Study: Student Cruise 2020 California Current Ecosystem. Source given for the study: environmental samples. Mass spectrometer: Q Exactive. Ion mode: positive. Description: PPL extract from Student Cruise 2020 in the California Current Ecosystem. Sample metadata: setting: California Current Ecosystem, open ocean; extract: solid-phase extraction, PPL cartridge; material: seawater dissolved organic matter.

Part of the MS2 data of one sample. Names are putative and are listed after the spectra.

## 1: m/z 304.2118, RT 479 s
269.1747|48 <C15H25O4+ (loss of H2O + NH3)>; 237.1485|26 <C14H21O3+ (loss of CH9NO2)>; 219.1379|26 <C14H19O2+ (loss of CH11NO3)>; 209.1536|20 <C13H21O2+ (loss of C2H9NO3)>; 191.1431|20 <C13H19O+ (loss of C2H11NO4)>; 167.1066|20 <C10H15O2+ (loss of C5H15NO3)>; 151.1118|19 <C10H15O+ (loss of C5H15NO4)>; 135.0805|19; 133.1012|18; 129.0911|26 <C7H13O2+ (loss of C8H17NO3)>; 125.0962|20; 123.1170|49; 123.0806|38; 121.1014|23; 113.0600|44 <C6H9O2+ (loss of C9H21NO3)>; 111.0807|36 <C7H11O+ (loss of C8H19NO4)>; 109.1015|99 <C8H13+ (loss of C7H17NO5)>; 109.0651|35 <C7H9O+ (loss of C8H21NO4)>; 107.0858|46 <C8H11+ (loss of C7H19NO5)>; 101.0601|40 <C5H9O2+>; 99.0808|19 <C6H11O+>; 99.0445|100 <C5H7O2+>; 97.0652|30 <C6H9O+>; 95.0860|35 <C7H11+>; 93.0704|18 <C7H9+>; 85.0653|31 <C5H9O+>; 83.0861|66 <C6H11+>; 81.0705|36 <C6H9+>
## 2: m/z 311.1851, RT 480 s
293.1741|33; 275.1639|31; 233.1534|33 <C15H21O2+ (loss of C2H6O3)>; 215.1429|32 <C15H19O+ (loss of C2H8O4)>; 159.1168|34 <C12H15+ (loss of C5H12O5)>; 153.0909|32 <C9H13O2+ (loss of C8H14O3)>; 149.0961|51 <C10H13O+ (loss of C7H14O4)>; 147.1168|33 <C11H15+ (loss of C6H12O5)>; 141.0909|36 <C8H13O2+ (loss of C9H14O3)>; 139.0753|46 <C8H11O2+ (loss of C9H16O3)>; 137.0961|49; 135.0805|44; 133.1012|43; 125.0962|33; 123.0806|100; 121.1013|58; 119.0857|43 <C9H11+ (loss of C8H16O5)>; 115.0756|29 <C6H11O2+ (loss of C11H16O3)>; 113.0600|43 <C6H9O2+ (loss of C11H18O3)>; 111.0807|49 <C7H11O+>; 109.1015|62 <C8H13+>; 109.0651|51 <C7H9O+>; 107.0858|83 <C8H11+>; 99.0445|100 <C5H7O2+>; 97.0652|98 <C6H9O+>; 95.0860|70 <C7H11+>; 93.0703|43 <C7H9+>; 81.0705|31 <C6H9+>
## 3: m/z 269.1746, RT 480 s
251.1640|100 <C15H23O3+ (loss of H2O)>; 233.1535|45 <C15H21O2+ (loss of 2 H2O)>; 223.1691|44 <C14H23O2+ (loss of CH2O2)>; 215.1431|18 <C15H19O+ (loss of 3 H2O)>; 209.1170|18 <C12H17O3+ (loss of C3H8O)>; 205.1586|27 <C14H21O+ (loss of CH2O2 + H2O)>; 191.1430|18 <C13H19O+ (loss of C2H6O3)>; 191.1066|16 <C12H15O2+ (loss of C3H10O2)>; 187.1480|15 <C14H19+ (loss of CH6O4)>; 173.1325|14 <C13H17+ (loss of C2H8O4)>; 153.0909|14 <C9H13O2+ (loss of C6H12O2)>; 149.0961|17 <C10H13O+ (loss of C5H12O3)>; 147.1167|19 <C11H15+ (loss of C4H10O4)>; 139.0753|15 <C8H11O2+ (loss of C7H14O2)>; 137.0961|18; 135.0805|15; 133.1012|16; 123.0806|31; 121.1013|40; 111.0807|16 <C7H11O+ (loss of C8H14O3)>; 109.1014|34 <C8H13+ (loss of C7H12O4)>; 109.0651|20 <C7H9O+ (loss of C8H16O3)>; 107.0858|28 <C8H11+ (loss of C7H14O4)>; 99.0444|16 <C5H7O2+ (loss of C10H18O2)>; 97.0652|16 <C6H9O+ (loss of C9H16O3)>; 95.0860|32 <C7H11+ (loss of C8H14O4)>; 93.0703|19 <C7H9+ (loss of C8H16O4)>; 81.0704|17 <C6H9+ (loss of C9H16O4)>
## 4: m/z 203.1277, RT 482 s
189.1120|8 <C9H17O4+ (loss of CH2)>; 171.1015|14 <C9H15O3+ (loss of CH4O)>; 161.0960|4; 157.0859|32 <C8H13O3+ (loss of C2H6O)>; 143.1066|100 <C8H15O2+ (loss of C2H4O2)>; 139.0753|12 <C8H11O2+ (loss of C2H8O2)>; 129.0911|5 <C7H13O2+ (loss of C3H6O2)>; 125.0962|15; 111.0807|47 <C7H11O+ (loss of C3H8O3)>; 101.0964|5 <C6H13O+ (loss of C4H6O3)>; 93.0704|4; 83.0861|93 <C6H11+ (loss of C4H8O4)>
## 5: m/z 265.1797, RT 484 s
265.1798|32 <precursor>; 247.1693|18 <C16H23O2+ (loss of H2O)>; 247.1329|11; 233.1170|10; 219.1740|10; 207.1381|15 <C13H19O2+ (loss of C3H6O)>; 205.1223|18 <C13H17O2+ (loss of C3H8O)>; 187.1118|12 <C13H15O+ (loss of C3H10O2)>; 177.1273|15 <C12H17O+ (loss of C4H8O2)>; 163.1118|11 <C11H15O+ (loss of C5H10O2)>; 159.1168|17 <C12H15+ (loss of C4H10O3)>; 149.0961|100 <C10H13O+ (loss of C6H12O2)>; 147.1168|12 <C11H15+ (loss of C5H10O3)>; 145.1012|13 <C11H13+ (loss of C5H12O3)>; 139.0754|12 <C8H11O2+ (loss of C8H14O)>; 137.0961|19; 135.1169|10; 123.0806|18; 121.1014|19; 119.0858|14 <C9H11+ (loss of C7H14O3)>; 113.0600|12 <C6H9O2+ (loss of C10H16O)>; 111.0808|13 <C7H11O+ (loss of C9H14O2)>; 111.0444|16 <C6H7O2+ (loss of C10H18O)>; 109.1015|23 <C8H13+ (loss of C8H12O3)>; 109.0652|18 <C7H9O+ (loss of C9H16O2)>; 107.0859|19 <C8H11+ (loss of C8H14O3)>; 95.0860|27 <C7H11+ (loss of C9H14O3)>; 81.0705|13 <C6H9+ (loss of C10H16O3)>
## 6: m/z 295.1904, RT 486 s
295.1895|13 <precursor>; 277.1797|100 <C17H25O3+ (loss of H2O)>; 259.1691|22 <C17H23O2+ (loss of 2 H2O)>; 217.1586|15 <C15H21O+ (loss of C2H6O3)>; 185.1325|14 <C14H17+ (loss of C3H10O4)>; 173.1326|15 <C13H17+ (loss of C4H10O4)>; 171.1167|15; 159.1169|14 <C12H15+ (loss of C5H12O4)>; 157.1012|14 <C12H13+ (loss of C5H14O4)>; 149.0961|31 <C10H13O+ (loss of C7H14O3)>; 145.1012|13 <C11H13+ (loss of C6H14O4)>; 137.0961|17; 135.1169|13; 133.1013|20; 125.0963|13; 123.1170|32; 123.0807|29; 121.1014|23; 119.0858|30 <C9H11+ (loss of C8H16O4)>; 111.0808|13 <C7H11O+ (loss of C10H16O3)>; 109.1015|26 <C8H13+ (loss of C9H14O4)>; 109.0652|19 <C7H9O+ (loss of C10H18O3)>; 107.0859|35 <C8H11+ (loss of C9H16O4)>; 99.0445|68 <C5H7O2+ (loss of C12H20O2)>; 97.0653|54 <C6H9O+ (loss of C11H18O3)>; 95.0860|25 <C7H11+>; 93.0704|13 <C7H9+>; 81.0705|16 <C6H9+>
## 7: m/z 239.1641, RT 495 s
239.1639|28 <precursor>; 221.1535|88 <C14H21O2+ (loss of H2O)>; 203.1430|100 <C14H19O+ (loss of 2 H2O)>; 193.1587|31 <C13H21O+ (loss of CH2O2)>; 185.1324|46 <C14H17+ (loss of 3 H2O)>; 179.1429|69 <C12H19O+ (loss of C2H4O2)>; 179.1068|42 <C11H15O2+ (loss of C3H8O)>; 175.1481|60 <C13H19+ (loss of CH2O2 + H2O)>; 163.1117|29 <C11H15O+ (loss of C3H8O2)>; 161.1324|67 <C12H17+ (loss of C2H6O3)>; 161.0961|30 <C11H13O+ (loss of C3H10O2)>; 145.1011|37 <C11H13+ (loss of C3H10O3)>; 137.0961|61; 135.1169|24; 135.0441|27; 133.1012|34; 123.0806|73; 121.1013|49; 121.0650|33 <C8H9O+ (loss of C6H14O2)>; 119.0857|49 <C9H11+ (loss of C5H12O3)>; 111.0443|30 <C6H7O2+ (loss of C8H16O)>; 109.1015|42 <C8H13+ (loss of C6H10O3)>; 109.0651|36 <C7H9O+ (loss of C7H14O2)>; 107.0859|48 <C8H11+ (loss of C6H12O3)>; 105.0702|24 <C8H9+ (loss of C6H14O3)>; 99.0445|83 <C5H7O2+ (loss of C9H16O)>; 95.0860|61 <C7H11+ (loss of C7H12O3)>; 81.0704|36 <C6H9+ (loss of C8H14O3)>
## 8: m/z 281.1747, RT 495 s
281.1741|11 <precursor>; 263.1640|35 <C16H23O3+ (loss of H2O)>; 245.1534|100 <C16H21O2+ (loss of 2 H2O)>; 235.1691|25 <C15H23O2+ (loss of CH2O2)>; 227.1429|21 <C16H19O+ (loss of 3 H2O)>; 217.1586|13 <C15H21O+ (loss of CH2O2 + H2O)>; 189.1637|30 <C14H21+ (loss of C2H4O4)>; 175.1116|7 <C12H15O+ (loss of C4H10O3)>; 161.1323|7 <C12H17+ (loss of C4H8O4)>; 147.1167|13 <C11H15+ (loss of C5H10O4)>; 137.0961|93; 135.1168|7; 135.0805|19; 133.1012|13; 125.0962|8; 123.1169|9; 123.0806|14; 121.1013|14; 119.0857|12 <C9H11+ (loss of C7H14O4)>; 113.0600|7 <C6H9O2+ (loss of C10H16O2)>; 111.0807|8 <C7H11O+ (loss of C9H14O3)>; 111.0443|10 <C6H7O2+ (loss of C10H18O2)>; 109.1014|37 <C8H13+ (loss of C8H12O4)>; 109.0651|15 <C7H9O+ (loss of C9H16O3)>; 107.0858|16 <C8H11+ (loss of C8H14O4)>; 95.0860|18 <C7H11+ (loss of C9H14O4)>; 93.0703|7 <C7H9+ (loss of C9H16O4)>; 81.0704|8 <C6H9+>
## 9: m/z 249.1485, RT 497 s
249.1483|24 <precursor>; 231.1379|10 <C15H19O2+ (loss of H2O)>; 213.1275|4 <C15H17O+ (loss of 2 H2O)>; 207.1379|10 <C13H19O2+ (loss of C2H2O)>; 203.1430|7 <C14H19O+ (loss of CH2O2)>; 189.1272|12 <C13H17O+ (loss of C2H4O2)>; 187.1481|100 <C14H19+ (loss of CH2O3)>; 185.1325|7 <C14H17+ (loss of CH2O2 + H2O)>; 175.1118|4 <C12H15O+ (loss of C3H6O2)>; 172.1247|4; 171.1168|4; 161.1324|13 <C12H17+ (loss of C3H4O3)>; 157.1011|4; 147.1168|9 <C11H15+ (loss of C4H6O3)>; 145.1011|8 <C11H13+ (loss of C4H8O3)>; 139.0753|5 <C8H11O2+ (loss of C7H10O)>; 137.0961|4; 133.1012|8; 123.0806|82; 123.0445|4; 121.1014|18; 119.0857|6 <C9H11+ (loss of C6H10O3)>; 113.0600|6 <C6H9O2+ (loss of C9H12O)>; 111.0443|67 <C6H7O2+ (loss of C9H14O)>; 109.1015|4 <C8H13+ (loss of C7H8O3)>; 107.0859|16 <C8H11+ (loss of C7H10O3)>; 101.0601|4 <C5H9O2+ (loss of C10H12O)>; 95.0860|4
## 10: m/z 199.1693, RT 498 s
199.1691|8 <precursor>; 181.1586|5 <C12H21O+ (loss of H2O)>; 163.1480|36 <C12H19+ (loss of 2 H2O)>; 139.1117|14 <C9H15O+ (loss of C3H8O)>; 137.1325|11 <C10H17+ (loss of C2H6O2)>; 135.1169|11; 125.0962|6; 123.1170|100; 121.1014|50; 113.0964|8 <C7H13O+ (loss of C5H10O)>; 111.0807|4 <C7H11O+ (loss of C5H12O)>; 109.1015|10 <C8H13+ (loss of C4H10O2)>; 107.0859|34 <C8H11+ (loss of C4H12O2)>; 99.0808|7 <C6H11O+ (loss of C6H12O)>; 97.1016|6 <C7H13+ (loss of C5H10O2)>; 97.0652|4; 95.0860|29 <C7H11+ (loss of C5H12O2)>; 93.0703|11 <C7H9+ (loss of C5H14O2)>; 85.0653|7 <C5H9O+ (loss of C7H14O)>; 83.0861|9 <C6H11+ (loss of C6H12O2)>; 81.0704|32 <C6H9+ (loss of C6H14O2)>; 79.0548|4
## 11: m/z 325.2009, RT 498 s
307.1893|18; 289.1789|23; 251.1641|29 <C15H23O3+ (loss of C3H6O2)>; 169.0862|16 <C9H13O3+ (loss of C9H16O2)>; 163.1117|19 <C11H15O+ (loss of C7H14O4)>; 161.0961|15 <C11H13O+ (loss of C7H16O4)>; 159.1168|21 <C12H15+ (loss of C6H14O5)>; 147.1168|15 <C11H15+ (loss of C7H14O5)>; 139.0753|75 <C8H11O2+ (loss of C10H18O3)>; 137.0961|29; 135.1169|22; 133.1012|22; 127.0755|20 <C7H11O2+ (loss of C11H18O3)>; 123.0806|100; 121.1014|40; 119.0857|28 <C9H11+>; 113.0600|30 <C6H9O2+>; 111.0807|21 <C7H11O+>; 109.1015|37 <C8H13+>; 109.0651|24 <C7H9O+>; 107.0859|30 <C8H11+>; 101.0601|19 <C5H9O2+>; 99.0809|16 <C6H11O+>; 99.0445|27 <C5H7O2+>; 97.0652|52 <C6H9O+>; 95.0860|40 <C7H11+>; 93.0704|17 <C7H9+>; 81.0704|16 <C6H9+>
## 12: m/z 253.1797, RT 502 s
253.1797|86 <precursor>; 235.1692|17 <C15H23O2+ (loss of H2O)>; 221.1172|17; 195.1380|12 <C12H19O2+ (loss of C3H6O)>; 193.1224|24 <C12H17O2+ (loss of C3H8O)>; 177.1274|52 <C12H17O+ (loss of C3H8O2)>; 175.1118|16 <C12H15O+ (loss of C3H10O2)>; 167.1431|12 <C11H19O+ (loss of C4H6O2)>; 159.1168|34 <C12H15+ (loss of C3H10O3)>; 149.1325|91 <C11H17+ (loss of C4H8O3)>; 147.1168|12 <C11H15+ (loss of C4H10O3)>; 137.0961|100; 135.1169|17; 135.0805|13; 133.1012|16; 123.1170|12; 123.0806|21; 121.1014|38; 119.0857|22 <C9H11+ (loss of C6H14O3)>; 111.0807|16 <C7H11O+ (loss of C8H14O2)>; 111.0443|32 <C6H7O2+ (loss of C9H18O)>; 109.1015|66 <C8H13+ (loss of C7H12O3)>; 109.0652|23 <C7H9O+ (loss of C8H16O2)>; 107.0859|27 <C8H11+ (loss of C7H14O3)>; 95.0860|35 <C7H11+ (loss of C8H14O3)>; 93.0704|15 <C7H9+ (loss of C8H16O3)>; 85.0290|12 <C4H5O2+ (loss of C11H20O)>; 83.0861|11 <C6H11+ (loss of C9H14O3)>
## 13: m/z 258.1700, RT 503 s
241.1790|7; 241.1432|38 <C13H21O4+ (loss of NH3)>; 223.1689|30; 223.1336|16 <C13H19O3+ (loss of H2O + NH3)>; 209.1171|59 <C12H17O3+ (loss of CH7NO)>; 205.1586|14; 191.1065|42 <C12H15O2+ (loss of CH9NO2)>; 187.1479|7; 181.1222|33 <C11H17O2+ (loss of C2H7NO2)>; 167.1065|99 <C10H15O2+ (loss of C3H9NO2)>; 167.0703|44; 165.1273|8 <C11H17O+ (loss of C2H7NO3)>; 163.1479|7 <C12H19+ (loss of CH5NO4)>; 163.1117|60 <C11H15O+ (loss of C2H9NO3)>; 149.1324|6 <C11H17+ (loss of C2H7NO4)>; 149.0961|23 <C10H13O+ (loss of C3H11NO3)>; 145.1011|8 <C11H13+ (loss of C2H11NO4)>; 139.1116|7 <C9H15O+ (loss of C4H9NO3)>; 137.0961|9; 135.1168|23; 135.0805|17; 123.0805|8; 121.1013|100; 113.0600|9 <C6H9O2+ (loss of C7H15NO2)>; 111.0807|8 <C7H11O+ (loss of C6H13NO3)>; 109.1014|10 <C8H13+ (loss of C5H11NO4)>; 109.0651|7 <C7H9O+ (loss of C6H15NO3)>; 107.0858|14 <C8H11+ (loss of C5H13NO4)>
## 14: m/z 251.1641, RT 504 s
251.1637|26 <precursor>; 233.1534|17 <C15H21O2+ (loss of H2O)>; 233.1169|14; 205.1587|13 <C14H21O+ (loss of CH2O2)>; 191.1431|24 <C13H19O+ (loss of C2H4O2)>; 191.1067|14 <C12H15O2+ (loss of C3H8O)>; 187.1482|29 <C14H19+ (loss of CH2O2 + H2O)>; 175.1119|12 <C12H15O+ (loss of C3H8O2)>; 173.1325|17 <C13H17+ (loss of C2H6O3)>; 159.1169|36 <C12H15+ (loss of C3H8O3)>; 147.1168|32 <C11H15+ (loss of C4H8O3)>; 145.1012|24 <C11H13+ (loss of C4H10O3)>; 137.0962|13; 135.1169|15; 133.1013|19; 125.0962|14; 123.0806|100; 123.0443|45 <C7H7O2+ (loss of C8H16O)>; 121.1014|32; 119.0858|33 <C9H11+ (loss of C6H12O3)>; 113.0600|17 <C6H9O2+ (loss of C9H14O)>; 111.0444|35 <C6H7O2+ (loss of C9H16O)>; 109.1015|32 <C8H13+ (loss of C7H10O3)>; 109.0652|19 <C7H9O+ (loss of C8H14O2)>; 107.0859|31 <C8H11+ (loss of C7H12O3)>; 95.0860|26 <C7H11+ (loss of C8H12O3)>; 83.0861|16 <C6H11+ (loss of C9H12O3)>; 81.0705|16 <C6H9+ (loss of C9H14O3)>
## 15: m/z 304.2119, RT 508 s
287.1850|12; 273.1693|20; 255.1588|47; 237.1483|35 <C14H21O3+ (loss of CH9NO2)>; 227.1639|10 <C13H23O3+ (loss of C2H7NO2)>; 223.1691|20 <C14H23O2+ (loss of CH7NO3)>; 219.1378|28 <C14H19O2+ (loss of CH11NO3)>; 209.1534|100 <C13H21O2+ (loss of C2H9NO3)>; 201.1274|9 <C14H17O+ (loss of CH13NO4)>; 199.1691|14 <C12H23O2+ (loss of C3H7NO3)>; 191.1429|54 <C13H19O+ (loss of C2H11NO4)>; 173.1324|19 <C13H17+ (loss of C2H13NO5)>; 167.1429|41 <C11H19O+ (loss of C4H11NO4)>; 163.1480|9 <C12H19+ (loss of C3H11NO5)>; 151.1117|9 <C10H15O+ (loss of C5H15NO4)>; 149.1324|25 <C11H17+ (loss of C4H13NO5)>; 125.0962|15; 123.1169|16; 121.1013|13; 113.0599|36 <C6H9O2+ (loss of C9H21NO3)>; 111.0807|14 <C7H11O+ (loss of C8H19NO4)>; 111.0443|23 <C6H7O2+ (loss of C9H23NO3)>; 109.1014|19 <C8H13+ (loss of C7H17NO5)>; 107.0858|28 <C8H11+ (loss of C7H19NO5)>; 95.0859|17 <C7H11+>; 85.0653|33 <C5H9O+>; 83.0860|12 <C6H11+>; 81.0704|9 <C6H9+>
## 16: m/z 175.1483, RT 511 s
175.1481|100 <precursor>; 157.1012|5; 147.1169|16 <C11H15+ (loss of C2H4)>; 133.1013|63; 131.0857|3; 119.0858|84 <C9H11+ (loss of C4H8)>; 107.0859|11 <C8H11+ (loss of C5H8)>; 105.0703|39 <C8H9+ (loss of C5H10)>; 95.0860|11 <C7H11+ (loss of C6H8)>; 93.0704|7 <C7H9+ (loss of C6H10)>; 91.0548|7 <C7H7+ (loss of C6H12)>; 81.0705|26 <C6H9+ (loss of C7H10)>; 79.0549|3
## 17: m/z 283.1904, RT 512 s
283.1934|13 <precursor>; 265.1798|44 <C16H25O3+ (loss of H2O)>; 247.1692|100 <C16H23O2+ (loss of 2 H2O)>; 237.1849|45 <C15H25O2+ (loss of CH2O2)>; 229.1588|29 <C16H21O+ (loss of 3 H2O)>; 219.1743|51 <C15H23O+ (loss of CH2O2 + H2O)>; 211.1482|13 <C16H19+ (loss of H8O4)>; 209.0809|15; 201.1638|13 <C15H21+ (loss of CH6O4)>; 167.1067|17 <C10H15O2+ (loss of C6H12O2)>; 159.1169|11; 155.1066|14 <C9H15O2+ (loss of C7H12O2)>; 149.0962|16 <C10H13O+ (loss of C6H14O3)>; 137.0962|44; 135.1169|12; 123.1170|18; 123.0807|21; 121.1014|22; 119.0858|13 <C9H11+ (loss of C7H16O4)>; 111.0808|24 <C7H11O+ (loss of C9H16O3)>; 109.1015|61 <C8H13+ (loss of C8H14O4)>; 109.0652|12 <C7H9O+ (loss of C9H18O3)>; 107.0859|27 <C8H11+ (loss of C8H16O4)>; 99.0445|15 <C5H7O2+ (loss of C11H20O2)>; 97.0653|11 <C6H9O+ (loss of C10H18O3)>; 95.0860|27 <C7H11+ (loss of C9H16O4)>; 93.0704|12 <C7H9+ (loss of C9H18O4)>; 81.0705|15 <C6H9+>
## 18: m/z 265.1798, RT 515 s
265.1794|32 <precursor>; 247.1693|86 <C16H23O2+ (loss of H2O)>; 229.1587|36 <C16H21O+ (loss of 2 H2O)>; 219.1742|48 <C15H23O+ (loss of CH2O2)>; 219.1395|16 <C14H19O2+ (loss of C2H6O)>; 211.1482|21 <C16H19+ (loss of 3 H2O)>; 205.1223|13 <C13H17O2+ (loss of C3H8O)>; 177.1275|16 <C12H17O+ (loss of C4H8O2)>; 173.1325|14 <C13H17+ (loss of C3H8O3)>; 159.1169|22 <C12H15+ (loss of C4H10O3)>; 151.1118|13 <C10H15O+ (loss of C6H10O2)>; 149.0962|23 <C10H13O+ (loss of C6H12O2)>; 147.1168|13 <C11H15+ (loss of C5H10O3)>; 145.1012|16 <C11H13+ (loss of C5H12O3)>; 137.0962|100; 137.0600|14 <C8H9O2+ (loss of C8H16O)>; 135.1170|15; 133.1014|15; 123.1170|13; 123.0807|21; 121.1014|23; 119.0858|20 <C9H11+ (loss of C7H14O3)>; 111.0808|34 <C7H11O+ (loss of C9H14O2)>; 109.1015|39 <C8H13+ (loss of C8H12O3)>; 109.0652|17 <C7H9O+ (loss of C9H16O2)>; 107.0859|23 <C8H11+ (loss of C8H14O3)>; 95.0860|25 <C7H11+ (loss of C9H14O3)>; 81.0705|18 <C6H9+ (loss of C10H16O3)>
## 19: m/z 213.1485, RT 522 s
213.1481|15 <precursor>; 195.1380|53 <C12H19O2+ (loss of H2O)>; 181.1221|6 <C11H17O2+ (loss of CH4O)>; 171.1381|4; 167.1432|6 <C11H19O+ (loss of CH2O2)>; 163.1118|7 <C11H15O+ (loss of CH6O2)>; 153.1275|7 <C10H17O+ (loss of C2H4O2)>; 149.1326|6 <C11H17+ (loss of CH2O2 + H2O)>; 139.1118|36 <C9H15O+ (loss of C3H6O2)>; 139.0755|17 <C8H11O2+ (loss of C4H10O)>; 137.0962|4; 135.1169|19; 127.0755|100 <C7H11O2+ (loss of C5H10O)>; 125.0963|4; 123.0807|7; 121.1014|16; 111.1171|5 <C8H15+ (loss of C4H6O3)>; 111.0808|9 <C7H11O+ (loss of C5H10O2)>; 109.1015|12 <C8H13+ (loss of C4H8O3)>; 109.0652|6 <C7H9O+ (loss of C5H12O2)>; 107.0859|12 <C8H11+ (loss of C4H10O3)>; 99.0809|4 <C6H11O+ (loss of C6H10O2)>; 97.0653|7 <C6H9O+ (loss of C6H12O2)>; 95.0860|14 <C7H11+ (loss of C5H10O3)>; 93.0704|10 <C7H9+ (loss of C5H12O3)>; 85.0290|8 <C4H5O2+ (loss of C8H16O)>; 83.0861|9 <C6H11+ (loss of C6H10O3)>; 81.0705|9 <C6H9+ (loss of C6H12O3)>
## 20: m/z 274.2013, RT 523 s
256.2635|14; 225.1488|12 <C13H21O3+ (loss of CH7NO)>; 207.1382|32 <C13H19O2+ (loss of CH9NO2)>; 199.1329|23 <C11H19O3+ (loss of C3H9NO)>; 183.1380|100 <C11H19O2+ (loss of C3H9NO2)>; 181.1223|13 <C11H17O2+ (loss of C3H11NO2)>; 167.1067|14; 165.1275|24 <C11H17O+ (loss of C3H11NO3)>; 161.1326|13 <C12H17+ (loss of C2H11NO4)>; 149.0961|26 <C10H13O+ (loss of C4H15NO3)>; 147.1168|13 <C11H15+ (loss of C3H13NO4)>; 141.0910|23 <C8H13O2+ (loss of C6H15NO2)>; 139.1118|37 <C9H15O+ (loss of C5H13NO3)>; 137.1325|36 <C10H17+ (loss of C4H11NO4)>; 125.0963|61; 123.1170|64; 123.0807|34; 121.1014|77; 109.1015|14 <C8H13+ (loss of C6H15NO4)>; 109.0652|18 <C7H9O+ (loss of C7H19NO3)>; 107.0859|68 <C8H11+ (loss of C6H17NO4)>; 106.0866|12; 99.0809|28 <C6H11O+ (loss of C8H17NO3)>; 95.0860|32 <C7H11+ (loss of C7H17NO4)>; 88.0762|17; 85.0290|10 <C4H5O2+ (loss of C10H23NO2)>; 83.0861|10 <C6H11+ (loss of C8H17NO4)>; 81.0705|31 <C6H9+ (loss of C8H19NO4)>
## 21: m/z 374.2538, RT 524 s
339.2157|39; 325.2003|60; 307.1898|78; 293.2105|41; 289.1796|64; 279.1950|64; 261.1849|83 <C17H25O2+ (loss of C2H11NO4)>; 153.0910|39 <C9H13O2+>; 139.0754|53 <C8H11O2+>; 137.0962|50; 135.1169|48; 125.0963|45; 123.1170|100; 123.0807|95; 121.1014|75; 113.0600|62 <C6H9O2+>; 111.0808|74 <C7H11O+>; 111.0444|50 <C6H7O2+>; 109.1015|100 <C8H13+>; 109.0652|65 <C7H9O+>; 107.0859|74 <C8H11+>; 101.0602|58 <C5H9O2+>; 99.0809|47 <C6H11O+>; 99.0445|69 <C5H7O2+>; 97.0653|86 <C6H9O+>; 95.0860|90 <C7H11+>; 93.0704|40 <C7H9+>; 81.0705|48 <C6H9+>
## 22: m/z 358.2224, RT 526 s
341.1958|11; 323.2215|10; 323.1844|11; 305.2107|23; 287.2001|11; 277.2157|9; 263.1639|10; 259.2053|6; 245.1535|10 <C16H21O2+ (loss of C2H11NO4)>; 179.1066|14 <C11H15O2+ (loss of C7H17NO4)>; 169.0859|33 <C9H13O3+ (loss of C9H19NO3)>; 157.0860|12 <C8H13O3+>; 153.0910|7 <C9H13O2+>; 139.0753|100 <C8H11O2+>; 137.0961|14; 135.0805|7; 129.0911|9 <C7H13O2+>; 123.0806|23; 121.1014|12; 113.0600|12 <C6H9O2+>; 111.0807|11 <C7H11O+>; 111.0444|7 <C6H7O2+>; 109.1015|17 <C8H13+>; 109.0651|24 <C7H9O+>; 107.0859|10 <C8H11+>; 97.0652|19 <C6H9O+>; 95.0860|11 <C7H11+>; 81.0705|6 <C6H9+>

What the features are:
1 (304.2118): C15H30NO5+; most likely C15H26O5 as [M+NH4]+. No structure assigned. Confidence 0.99.
2 (311.1851): Ion formula C17H27O5+; adduct and structure open. Confidence 0.93.
3 (269.1746): Ion formula C15H25O4+; adduct and structure open. Confidence 0.99.
4 (203.1277): C10H19O4+; most likely C10H18O4 as [M+H]+. No structure assigned. Likely class: Fatty Acyls.
Structure candidates for C10H18O4 [M+H]+, most likely first: 0.18 8-ethoxy-8-oxooctanoic acid, CCOC(=O)CCCCCCC(=O)O; 0.13 Dimethyl suberate, COC(=O)CCCCCCC(=O)OC; 0.09 Sebacic acid, O=C(O)CCCCCCCCC(=O)O; 0.08 COC(=O)CCCCCCCC(=O)O; 0.52 other
5 (265.1797): Ion formula C16H25O3+; adduct and structure open. Confidence 0.99.
6 (295.1904): C17H27O4+; most likely C17H26O4 as [M+H]+. No structure assigned.
7 (239.1641): Ion formula C14H23O3+; adduct and structure open.
8 (281.1747): Ion formula C16H25O4+; adduct and structure open. Confidence 1.00.
9 (249.1485): Ion formula C15H21O3+; adduct and structure open.
10 (199.1693): C12H23O2+; most likely C12H22O2 as [M+H]+. No structure assigned.
11 (325.2009): Tentative composition C18H29O5+. Confidence 0.76.
12 (253.1797): C15H25O3+; most likely C15H24O3 as [M+H]+. No structure assigned. Confidence 0.86.
13 (258.1700): C13H24NO4+; most likely C13H20O4 as [M+NH4]+. No structure assigned. Confidence 0.99.
14 (251.1641): C15H23O3+; most likely C15H22O3 as [M+H]+. No structure assigned.
15 (304.2119): C15H30NO5+; most likely C15H26O5 as [M+NH4]+. No structure assigned. Confidence 1.00.
16 (175.1483): Ion formula C13H19+; adduct and structure open.
17 (283.1904): Ion formula C16H27O4+; adduct and structure open. Confidence 1.00.
18 (265.1798): Ion formula C16H25O3+; adduct and structure open. Confidence 1.00. Co-elutes with 17, which gives this ion as a fragment: possibly formed in the source.
19 (213.1485): Ion formula C12H21O3+; adduct and structure open. Confidence 1.00.
20 (274.2013): Ion formula C14H28NO4+; adduct and structure open. Confidence 0.99.
21 (374.2538): C19H36NO6+; most likely C19H32O6 as [M+NH4]+. No structure assigned.
22 (358.2224): C18H32NO6+; most likely C18H28O6 as [M+NH4]+. No structure assigned. Confidence 0.97.
